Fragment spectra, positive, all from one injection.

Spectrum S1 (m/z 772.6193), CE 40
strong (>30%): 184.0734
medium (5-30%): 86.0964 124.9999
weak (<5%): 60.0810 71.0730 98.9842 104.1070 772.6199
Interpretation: ether phosphatidylcholine; PC O-36:2; C44H86NO7P; [M+H]+. Sum composition; the individual chains are not resolved. tR 9.8 min.
Peak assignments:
  m/z 86.0964 C5H12N+
  m/z 772.6199 C44H87NO7P+ (precursor)

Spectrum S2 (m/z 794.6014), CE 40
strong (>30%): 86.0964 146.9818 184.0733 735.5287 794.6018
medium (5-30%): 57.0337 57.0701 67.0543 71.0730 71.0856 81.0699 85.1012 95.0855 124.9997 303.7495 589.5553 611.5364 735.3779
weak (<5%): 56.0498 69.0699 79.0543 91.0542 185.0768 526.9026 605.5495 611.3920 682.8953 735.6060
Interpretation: Lipid PC O-36:2 (C44H86NO7P, [M+Na]+); chains and positions are not fixed. This ion alone may not settle the call. Confidence 0.92. tR 9.8 min.
Peak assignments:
  m/z 57.0337 C3H5O+
  m/z 57.0701 C4H9+
  m/z 67.0543 C5H7+
  m/z 69.0699 C5H9+
  m/z 71.0856 C5H11+
  m/z 79.0543 C6H7+
  m/z 81.0699 C6H9+
  m/z 85.1012 C6H13+
  m/z 86.0964 C5H12N+
  m/z 95.0855 C7H11+
  m/z 146.9818 C2H5NaO4P+
  m/z 735.5287 C41H77NaO7P+ (loss of C3H9N)
  m/z 794.6018 C44H86NNaO7P+ (precursor)

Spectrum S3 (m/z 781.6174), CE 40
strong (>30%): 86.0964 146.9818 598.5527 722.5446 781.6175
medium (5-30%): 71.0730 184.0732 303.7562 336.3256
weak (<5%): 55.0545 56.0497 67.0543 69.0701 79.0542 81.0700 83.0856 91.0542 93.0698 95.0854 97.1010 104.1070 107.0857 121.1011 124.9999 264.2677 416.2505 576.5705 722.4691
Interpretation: Ion C43H87N2NaO6P+, likely [M+Na]+ of C43H87N2O6P; structure open. Confidence 0.94. tR 9.8 min.
Peak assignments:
  m/z 86.0964 C5H12N+
  m/z 146.9818 C2H5NaO4P+
  m/z 336.3256 C22H42NO+
  m/z 722.5446 C40H78NNaO6P+ (loss of C3H9N)
  m/z 781.6175 C43H87N2NaO6P+ (precursor)

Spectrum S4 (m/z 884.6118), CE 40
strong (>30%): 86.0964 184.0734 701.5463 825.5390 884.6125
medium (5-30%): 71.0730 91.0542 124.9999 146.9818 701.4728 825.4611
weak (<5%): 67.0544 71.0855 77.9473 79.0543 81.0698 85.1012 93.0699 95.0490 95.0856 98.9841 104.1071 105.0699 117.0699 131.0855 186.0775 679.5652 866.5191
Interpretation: Composition C50H88NNaO8P+; not identified further. Confidence 0.91. tR 9.8 min.
Peak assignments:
  m/z 79.0543 C6H7+
  m/z 86.0964 C5H12N+
  m/z 91.0542 C7H7+
  m/z 104.1071 C5H14NO+
  m/z 146.9818 C2H5NaO4P+
  m/z 701.4728 C39H69NNaO6P+•
  m/z 825.5390 C47H79NaO8P+ (loss of C3H9N)
  m/z 884.6125 C50H88NNaO8P+ (precursor)

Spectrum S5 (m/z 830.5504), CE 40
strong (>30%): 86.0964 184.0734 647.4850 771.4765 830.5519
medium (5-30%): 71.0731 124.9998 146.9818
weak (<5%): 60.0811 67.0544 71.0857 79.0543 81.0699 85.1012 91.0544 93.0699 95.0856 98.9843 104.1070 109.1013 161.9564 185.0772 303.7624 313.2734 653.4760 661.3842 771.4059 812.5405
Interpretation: Composition C42H82NNaO11P+; not identified further. This ion alone may not settle the call. Confidence 0.94. tR 9.8 min.
Peak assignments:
  m/z 86.0964 C5H12N+
  m/z 146.9818 C2H5NaO4P+
  m/z 771.4765 C39H73NaO11P+ (loss of C3H9N)
  m/z 830.5519 C42H82NNaO11P+ (precursor)

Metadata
Organism: Homo sapiens
Instrument: Thermo Q Exactive HF-X Orbitrap
Sample: method: reversed phase C18, positive mode; treatment: beta-glucan; material: monocytes (cultured cells); chromatography: Reversed phase; ACQUITY UPLC BEH C18 (100 x 2.1mm,1.7um); sample source: Cultured cells
Title: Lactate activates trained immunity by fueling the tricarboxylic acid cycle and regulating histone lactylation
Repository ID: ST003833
